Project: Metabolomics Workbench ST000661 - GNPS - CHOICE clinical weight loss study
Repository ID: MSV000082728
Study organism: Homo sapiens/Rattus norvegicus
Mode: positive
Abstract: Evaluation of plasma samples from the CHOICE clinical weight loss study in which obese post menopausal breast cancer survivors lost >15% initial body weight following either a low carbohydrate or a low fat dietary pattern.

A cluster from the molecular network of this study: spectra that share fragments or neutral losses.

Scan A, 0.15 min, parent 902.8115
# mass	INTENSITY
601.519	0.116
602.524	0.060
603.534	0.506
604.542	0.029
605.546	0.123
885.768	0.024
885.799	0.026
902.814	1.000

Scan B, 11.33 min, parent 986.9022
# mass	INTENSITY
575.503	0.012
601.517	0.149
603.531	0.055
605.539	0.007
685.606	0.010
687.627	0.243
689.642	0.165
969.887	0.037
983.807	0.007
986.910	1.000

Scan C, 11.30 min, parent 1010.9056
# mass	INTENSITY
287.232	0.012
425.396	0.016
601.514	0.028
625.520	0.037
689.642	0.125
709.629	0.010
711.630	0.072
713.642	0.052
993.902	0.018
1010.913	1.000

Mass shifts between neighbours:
A to B: +84.091, +C6H12
B to C: +24.003, +C2

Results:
B: Tentative composition C63H120NO6+.
A: Level 3: TG 54:3 | C57H104O6 | [M+NH4]+.
C: Lipid: TG 62:5 (C65H116O6, [M+NH4]+).
